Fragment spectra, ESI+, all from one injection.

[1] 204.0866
strong (>30%): 138.055 [C7H8NO2+] 126.055 [C6H8NO2+] 144.065 [C6H10NO3+]
medium (5-30%): 84.045 [C4H6NO+] 168.066 [C8H10NO3+] 98.060 [C5H8NO+] 96.044 [C5H6NO+] 186.076 [C8H12NO4+] 139.058
weak (<5%): 100.076 [C5H10NO+] 60.045 [C2H6NO+] 97.028 [C5H5O2+] 109.028 [C6H5O2+] 204.087 [C8H14NO5+ (precursor)] 85.029 127.058 127.039 145.069 70.065 116.071 81.034
Assignment: Composition C8H14NO5+; not identified further. Likely class: Organooxygen compounds. RT = 18 s

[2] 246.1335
strong (>30%): 200.128 [C10H18NO3+] 228.123 [C11H18NO4+] 246.134 [C11H20NO5+ (precursor)]
medium (5-30%): 86.097 [C5H12N+] 182.118 [C10H16NO2+] 131.058 113.035 218.139 [C10H20NO4+] 201.132 87.032 158.081 [C7H12NO3+] 229.127 98.097 [C6H12N+] 108.044 [C6H6NO+] 164.107 [C10H14NO+]
weak (<5%): 115.087 88.039 [C3H6NO2+] 210.113 [C11H16NO3+] 114.055 [C5H8NO2+] 84.045 [C4H6NO+] 99.044 [C5H7O2+] 175.108
Assignment: Composition C11H20NO5+; not identified further. Likely class: Carboxylic acids and derivatives. RT = 24 s

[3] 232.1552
strong (>30%): 186.149 [C10H20NO2+] 214.144 [C11H20NO3+] 168.138 [C10H18NO+] 149.012 214.108 117.055 [C5H9O3+] 232.154 [C11H22NO4+ (precursor)] 130.086 [C6H12NO2+] 128.107 [C7H14NO+] 101.060 [C5H9O2+] 200.092 99.044 [C5H7O2+] 187.050 84.081 [C5H10N+]
medium (5-30%): 131.002 97.065 [C6H9O+] 186.113 [C9H16NO3+] 99.068 86.097 [C5H12N+] 102.055 [C4H8NO2+] 112.028 71.050 [C4H7O+]
Assignment: Composition C11H22NO4+; not identified further. Likely class: Carboxylic acids and derivatives. RT = 32 s

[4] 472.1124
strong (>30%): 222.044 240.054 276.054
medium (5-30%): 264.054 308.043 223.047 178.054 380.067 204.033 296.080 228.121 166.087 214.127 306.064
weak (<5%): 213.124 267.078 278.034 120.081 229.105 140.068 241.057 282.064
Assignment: Unknown. RT = 36 s

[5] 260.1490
strong (>30%): 214.144 [C11H20NO3+] 86.097 [C5H12N+] 242.138 [C12H20NO4+] 260.149 [C12H22NO5+ (precursor)] 197.128 138.055 [C7H8NO2+] 145.073 170.056
medium (5-30%): 132.102 [C6H14NO2+] 149.012 243.136 84.044 [C4H6NO+] 88.040 [C3H6NO2+] 196.133 [C11H18NO2+] 129.066 215.147 95.049 [C6H7O+] 223.050 84.081 [C5H10N+] 140.107 [C8H14NO+] 232.155 [C11H22NO4+] 144.101 [C7H14NO2+]
Assignment: C12H22NO5+; most likely C12H21NO5 as [M+H]+. No structure assigned. Likely class: Carboxylic acids and derivatives. RT = 40 s

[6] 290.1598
strong (>30%): 290.160 [C13H24NO6+ (precursor)] 85.029 [C4H5O2+] 231.087 [C10H15O6+] 129.055 [C6H9O3+]
medium (5-30%): 101.060 [C5H9O2+] 60.081 [C3H10N+] 245.070 149.012 273.122 232.090 213.076 [C10H13O5+] 103.039 [C4H7O3+] 144.102 [C7H14NO2+] 86.032 131.002
weak (<5%): 215.059 215.023 116.071 167.023 70.065 189.043 263.081
Assignment: Fragments are those of a acylcarnitine. Mass fits CAR 6:1;O2, C13H23NO6, as [M+H]+. RT = 44 s

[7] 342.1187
strong (>30%): 163.075 [C10H11O2+] 324.108 [C15H18NO7+] 105.034 [C7H5O+] 306.097 [C15H16NO6+] 278.102 [C14H16NO5+] 120.081 [C8H10N+]
medium (5-30%): 296.113 [C14H18NO6+] 130.065 [C9H8N+] 307.101 342.118 [C15H20NO8+ (precursor)] 144.081 [C10H10N+] 260.092 [C14H14NO4+] 325.111 156.081 [C11H10N+] 132.081 [C9H10N+] 140.068 133.061 211.107 97.028 [C5H5O2+] 117.091 [C6H13O2+] 279.103 198.091 [C13H12NO+]
Assignment: C15H20NO8+; most likely C15H19NO8 as [M+H]+. No structure assigned. Likely class: Carboxylic acids and derivatives. RT = 45 s.
Ranked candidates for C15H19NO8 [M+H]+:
  O=C(O)C(Cc1ccccc1)NC(=O)C1OC(O)C(O)C(O)C1O (in silico) (15%)
  O=C(O)C(Cc1ccccc1)NCC(=O)C(O)C(O)C(O)C(=O)O (5%)
  none of these (80%)

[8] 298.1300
strong (>30%): 280.118 [C14H18NO5+] 234.113 [C13H16NO3+] 120.081 [C8H10N+] 262.107 [C14H16NO4+]
medium (5-30%): 132.081 [C9H10N+] 281.120 131.058 235.116 252.123 [C13H18NO4+] 166.086 [C9H12NO2+] 144.081 [C10H10N+] 216.102 [C13H14NO2+] 116.071 91.054 [C7H7+] 178.086 [C10H12NO2+] 263.111 198.092 [C13H12NO+] 87.032 156.081 [C11H10N+] 298.130 [C14H20NO6+ (precursor)] 130.065 [C9H8N+]
weak (<5%): 87.044 [C4H7O2+]
Assignment: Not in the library, but it fragments like a known compound (O=CC(NC(Cc1ccccc1)C(=O)O)C(O)C(O)C(O)CO) offset by -30.0106 = -CH2O. Ion C14H20NO6+, neutral C14H19NO6. The formula is firmer than the structure. RT = 46 s

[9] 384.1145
strong (>30%): 252.073 [C9H10N5O4+ (*n1cnc2c(NC(CC(=O)O)C(=O)O)ncnc21)]
medium (5-30%): 384.115 [C14H18N5O8+ (precursor)] 253.076 162.077 [C7H8N5+] 234.062 206.067 157.050 136.062 [C5H6N5+ protonated adenine]
weak (<5%): 97.028 192.051 188.057 115.039 [C5H7O3+] 85.029 [C4H5O2+]
Assignment: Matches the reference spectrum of S-N6-succinyladenosine. Formula C14H17N5O8, ion [M+H]+, structure n1cnc2c(ncn2C2OC(CO)C(O)C2O)c1NC(CC(=O)O)C(=O)O. A positional isomer or stereoisomer could give the same spectrum. Class: Nucleosides, nucleotides, and analogues > Purine nucleosides. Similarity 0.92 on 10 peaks. RT = 49 s

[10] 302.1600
strong (>30%): 302.160 [C14H24NO6+ (precursor)] 85.029 [C4H5O2+] 102.091 [C5H12NO+] 113.060 [C6H9O2+] 151.039 [C8H7O3+]
medium (5-30%): 197.081 [C10H13O4+] 60.081 [C3H10N+] 123.117 [C9H15+] 89.023 [C3H5O3+] 123.044 [C7H7O2+] 243.086 [C11H15O6+] 71.050 [C4H7O+] 137.060 [C8H9O2+] 225.076 [C11H13O5+] 105.034 [C7H5O+] 149.012 139.039 [C7H7O3+] 180.077 159.065 [C7H11O4+] 95.049 [C6H7O+] 95.085 [C7H11+] 141.055 [C7H9O3+]
Assignment: acylcarnitine; CAR 7:2;O2; C14H23NO6; [M+H]+. The places of the oxygens and of any double bond are not determined. RT = 50 s

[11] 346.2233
strong (>30%): 346.223 [C17H32NO6+ (precursor)] 85.029 [C4H5O2+]
medium (5-30%): 121.101 [C9H13+] 139.112 [C9H15O+] 186.112 [C9H16NO3+] 269.137 [C14H21O5+] 167.107 [C10H15O2+] 185.117 [C10H17O3+] 60.081 [C3H10N+] 126.055 [C6H8NO2+] 293.149 229.019 81.070 [C6H9+]
weak (<5%): 204.123 [C9H18NO4+] 84.045 [C4H6NO+] 311.160 116.071 [C5H10NO2+] 140.068 251.128 [C14H19O4+] 93.070 [C7H9+] 144.065 [C6H10NO3+] 86.032
Assignment: Level 3: CAR 10:1;O2 | C17H31NO6 | [M+H]+. RT = 50 s

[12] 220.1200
strong (>30%): 185.081 [C9H13O4+] 167.070 [C9H11O3+] 139.075 [C8H11O2+]
medium (5-30%): 143.070 [C7H11O3+] 125.060 [C7H9O2+] 121.065 [C8H9O+] 149.060 [C9H9O2+] 203.091 [C9H15O5+] 149.013 186.084 87.044 [C4H7O2+] 141.055 [C7H9O3+] 81.070 [C6H9+] 99.080 [C6H11O+] 85.028 [C4H5O2+] 109.065 [C7H9O+] 97.065 [C6H9O+] 101.023 [C4H5O3+] 111.081 [C7H11O+] 127.075 [C7H11O2+]
weak (<5%): 79.055 [C6H7+] 141.091 [C8H13O2+]
Assignment: C9H18NO5+; most likely C9H14O5 as [M+NH4]+. No structure assigned. RT = 51 s.
Ranked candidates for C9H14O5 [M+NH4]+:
  3-hydroxy-4-(6-oxooxan-2-yl)butanoic acid, O=C(O)CC(O)CC1CCCC(=O)O1 (4%)
  4-oxononanedioic acid, O=C(O)CCCCC(=O)CCC(=O)O (4%)
  O=C(O)CCC1CCC(CC(=O)O)O1 (in silico) (3%)
  none of these (89%)

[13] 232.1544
strong (>30%): 85.029 [C4H5O2+] 232.154 [C11H22NO4+ (precursor)]
medium (5-30%): 173.081 [C8H13O4+] 60.081 [C3H10N+] 86.097 [C5H12N+] 97.065 [C6H9O+]
weak (<5%): 86.032 144.102 141.091 197.081 99.044 137.060 71.049
Assignment: Fragments are those of a acylcarnitine. Mass fits CAR 4:0, C11H21NO4, as [M+H]+. Branching and the place of the chain on the backbone are not determined. RT = 53 s

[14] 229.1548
strong (>30%): 116.071 [C5H10NO2+] 86.097 [C5H12N+] 209.060 167.070
medium (5-30%): 70.065 [C4H8N+] 229.155 [C11H21N2O3+ (precursor)] 199.008 169.086 [C9H13O3+] 154.982 135.023 151.076 [C9H11O2+] 155.030 173.039
weak (<5%): 211.008 117.074 69.070 [C5H9+] 168.073 87.100 205.988 172.993 149.060 182.154
Assignment: C11H21N2O3+; most likely C11H20N2O3 as [M+H]+. No structure assigned. Likely class: Carboxylic acids and derivatives. RT = 54 s.
Ranked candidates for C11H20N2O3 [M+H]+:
  Leucylproline, CC(C)CC(N)C(=O)N1CCCC1C(=O)O (18%)
  H-Ile-Pro-OH, CCC(C)C(N)C(=O)N1CCCC1C(=O)O (12%)
  none of these (70%)

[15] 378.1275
strong (>30%): 378.127 [C15H21N3NaO7+ (precursor)] 281.074 [C10H14N2NaO6+] 263.064 [C10H12N2NaO5+]
medium (5-30%): 138.053 [C5H9NNaO2+] 235.069 [C9H12N2NaO4+]
weak (<5%): 282.077 264.066 166.050 [C8H8NO3+] 139.056 152.032 [C5H7NNaO3+] 236.073 235.046 116.070 70.065 149.013 235.093 224.093
Assignment: C15H21N3NaO7+; most likely C15H21N3O7 as [M+Na]+. No structure assigned. RT = 56 s.
Ranked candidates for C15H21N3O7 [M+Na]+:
  O=C(O)CCC(NC(=O)C1CCC(=O)N1)C(=O)N1CCCC1C(=O)O (in silico) (20%)
  none of these (80%)

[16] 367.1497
strong (>30%): 229.097 [C13H13N2O2+] 188.071 [C11H10NO2+] 349.140 332.112 [C17H18NO6+] 146.060 [C9H8NO+] 144.081 [C10H10N+]
medium (5-30%): 156.081 [C11H10N+] 130.065 [C9H8N+] 276.124 [C15H18NO4+] 258.112 [C15H16NO3+] 218.066 [C8H12NO6+] 331.129 202.087 [C12H12NO2+] 140.068 230.101 183.091 [C12H11N2+] 85.029 [C4H5O2+] 350.143 189.074 132.081 [C9H10N+] 168.081 [C12H10N+] 230.081 [C13H12NO3+]
Assignment: Formula C17H22N2O7, ion [M+H]+. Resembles 1-beta-D-Glucopyranosyl-L-tryptophan (NC(Cc1cn(C2OC(CO)C(O)C(O)C2O)c2ccccc12)C(=O)O) but not peak for peak; possibly an isomer. Belongs to Nucleosides, nucleotides, and analogues > Nucleoside and nucleotide analogues. RT = 56 s

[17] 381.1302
strong (>30%): 188.071 [C11H10NO2+] 229.097 [C13H13N2O2+] 146.060 [C9H8NO+]
medium (5-30%): 132.081 [C9H10N+] 290.102 [C15H16NO5+] 156.081 [C11H10N+] 270.100 130.065 [C9H8N+] 381.128 [C17H21N2O8+ (precursor)] 144.081 [C10H10N+] 346.091 [C17H16NO7+] 189.074 272.091 [C15H14NO4+] 363.119 [C17H19N2O7+] 232.046 [C8H10NO7+] 230.100 335.123 [C16H19N2O6+] 168.080 [C12H10N+] 197.083
weak (<5%): 183.092 [C12H11N2+] 345.108 [C17H17N2O6+] 291.105
Assignment: C17H21N2O8+; most likely C17H20N2O8 as [M+H]+. No structure assigned. RT = 59 s.
Ranked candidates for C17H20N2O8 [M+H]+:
  O=C(O)C(Cc1c[nH]c2ccccc12)NC(=O)C1OC(O)C(O)C(O)C1O (in silico) (6%)
  NC(Cc1cn(C2OC(C(=O)O)C(O)C(O)C2O)c2ccccc12)C(=O)O (in silico) (4%)
  none of these (90%)

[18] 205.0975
strong (>30%): 188.071 [C11H10NO2+] 146.060 [C9H8NO+]
medium (5-30%): 189.074 144.081 [C10H10N+] 159.092 [C10H11N2+] 147.064 118.065 [C8H8N+]
weak (<5%): 141.091 132.081 [C9H10N+] 170.060 [C11H8NO+] 169.086
Assignment: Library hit: Tryptophan; C11H12N2O2; [M+H]+; c1cccc2[nH]cc(CC(N)C(=O)O)c12. The spectrum does not separate it from O=C(O)CNCc1c[nH]c2ccccc12. (Indoles and derivatives). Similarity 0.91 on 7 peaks. RT = 59 s

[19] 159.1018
strong (>30%): 97.065 [C6H9O+] 141.091 [C8H13O2+]
medium (5-30%): 81.070 [C6H9+] 113.964 123.081 [C8H11O+] 98.068 95.086 [C7H11+] 99.081 [C6H11O+]
weak (<5%): 142.095 125.003 128.951 139.052 55.018 131.974 114.092 55.935
Assignment: C8H15O3+; most likely C8H14O3 as [M+H]+. No structure assigned. RT = 72 s

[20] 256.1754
strong (>30%): 89.060 [C4H9O2+ (*CCOCCO)] 239.149 [C10H23O6+] 133.086 [C6H13O3+ (*CCOCCOCCO)]
medium (5-30%): 177.112 [C8H17O4+ (*CCOCCOCCOCCO)] 240.152 151.097 [C6H15O4+ (*OCCOCCOCCO)]
weak (<5%): 90.063 134.089 195.123
Assignment: Best structure, with high confidence: pentaethylene glycol, OCCOCCOCCOCCOCCO (C10H22O6, [M+NH4]+). Likely class: Organooxygen compounds. RT = 73 s.
Ranked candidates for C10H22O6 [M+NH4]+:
  pentaethylene glycol, OCCOCCOCCOCCOCCO (91%)
  none of these (9%)

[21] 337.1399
strong (>30%): 188.071 [C11H10NO2+] 229.097 [C13H13N2O2+] 302.100 [C16H16NO5+] 146.060 [C9H8NO+]
medium (5-30%): 319.129 [C16H19N2O5+] 188.055 [C7H10NO5+] 156.081 [C11H10N+] 301.118 [C16H17N2O4+] 246.112 [C14H16NO3+] 130.065 [C9H8N+] 132.081 [C9H10N+] 144.081 [C10H10N+] 142.050 [C6H8NO3+] 202.086 [C12H12NO2+] 168.081 [C12H10N+] 230.100 183.091 [C12H11N2+] 189.073 271.107 [C15H15N2O3+] 228.102 [C14H14NO2+] 273.123 [C15H17N2O3+] 303.105
Assignment: C16H21N2O6+; most likely C16H20N2O6 as [M+H]+. No structure assigned. RT = 77 s.
Ranked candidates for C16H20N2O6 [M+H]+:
  NC(Cc1cn(C2OCC(O)C(O)C2O)c2ccccc12)C(=O)O (8%)
  NC(Cc1c(C2OCC(O)C(O)C2O)[nH]c2ccccc12)C(=O)O (8%)
  NC(Cc1cn(C2OC(CO)C(O)C2O)c2ccccc12)C(=O)O (in silico) (5%)
  O=C(O)C1Cc2c([nH]c3ccccc23)C(C(O)C(O)C(O)CO)N1 (5%)
  none of these (74%)

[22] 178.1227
strong (>30%): 136.076 [C8H10NO+] 178.123 [C11H16NO+ (precursor)] 149.012 119.049 [C8H7O+]
medium (5-30%): 91.054 [C7H7+] 131.002 58.066 [C3H8N+] 137.079 167.023 56.965
weak (<5%): 73.029 121.065 142.094 107.049 120.052 135.039 84.015
Assignment: Composition C11H16NO+; not identified further. RT = 77 s.
Ranked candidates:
  Deterenol, CC(C)NCC(O)c1ccc(O)cc1 as [M+H-H2O]+ (16%)
  trimethyl(phenacyl)azanium, C[N+](C)(C)CC(=O)c1ccccc1 as [M]+ (9%)
  none of these (75%)

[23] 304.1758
strong (>30%): 304.176 [C14H26NO6+ (precursor)] 85.029 [C4H5O2+] 229.038 143.070 [C7H11O3+] 125.060 [C7H9O2+]
medium (5-30%): 151.039 [C8H7O3+] 60.081 [C3H10N+] 245.102 [C11H17O6+] 161.081 [C7H13O4+] 247.048 227.092 [C11H15O5+] 146.081 [C6H12NO3+] 69.070 [C5H9+] 123.044 [C7H7O2+] 86.096 [C5H12N+] 115.075 [C6H11O2+] 97.065 [C6H9O+] 100.076 [C5H10NO+] 199.097 [C10H15O4+] 116.071 [C5H10NO2+] 211.028 89.023 [C3H5O3+]
Assignment: Lipid: CAR 7:1;O2 (C14H25NO6, [M+H]+). Only the carbons, unsaturation and extra oxygens of the chain are known. RT = 83 s

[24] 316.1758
strong (>30%): 149.060 [C9H9O2+] 85.029 [C4H5O2+] 316.176 [C15H26NO6+ (precursor)] 216.123 [C10H18NO4+] 137.060 [C8H9O2+]
medium (5-30%): 87.044 [C4H7O2+] 155.070 [C8H11O3+] 105.034 [C7H5O+] 109.065 [C7H9O+] 150.063 257.102 [C12H17O6+] 176.092 [C7H14NO4+] 159.066 [C7H11O4+] 60.081 [C3H10N+] 173.081 [C8H13O4+] 81.070 [C6H9+] 239.091 [C12H15O5+] 127.075 [C7H11O2+] 217.127 84.081 [C5H10N+]
weak (<5%): 175.097 [C8H15O4+] 85.065 [C5H9O+]
Assignment: [M+H]+ of CAR 8:2;O2, C15H25NO6 (rule-based lipid annotation). Only the carbons, unsaturation and extra oxygens of the chain are known. RT = 89 s

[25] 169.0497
strong (>30%): 141.055 [C7H9O3+] 123.080 169.050 [C8H9O4+ (precursor)] 95.086 109.029 [C6H5O2+]
medium (5-30%): 126.031 151.075 81.070 [C6H9+] 79.054 [C6H7+] 142.058 105.070 125.060 [C7H9O2+] 124.084 154.026 109.065 81.034 [C5H5O+]
weak (<5%): 97.065 [C6H9O+] 124.076 111.044 146.973 111.008 67.055
Assignment: C8H9O4+; most likely C8H8O4 as [M+H]+. No structure assigned. RT = 90 s.
Ranked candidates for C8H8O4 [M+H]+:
  2,6-Dimethoxyquinone, COC1=CC(=O)C=C(OC)C1=O (18%)
  2,5-Dimethoxy-1,4-benzoquinone, COC1=CC(=O)C(OC)=CC1=O (14%)
  4,5-dimethoxycyclohexa-3,5-diene-1,2-dione, COC1=CC(=O)C(=O)C=C1OC (5%)
  3,5-dimethoxycyclohexa-3,5-diene-1,2-dione, COC1=CC(=O)C(=O)C(OC)=C1 (4%)
  none of these (59%)

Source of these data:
Source: Homo sapiens
MS platform: Q Exactive
Time: day 5
Material: feces
Extract: ethanol-water (9:1)
Method: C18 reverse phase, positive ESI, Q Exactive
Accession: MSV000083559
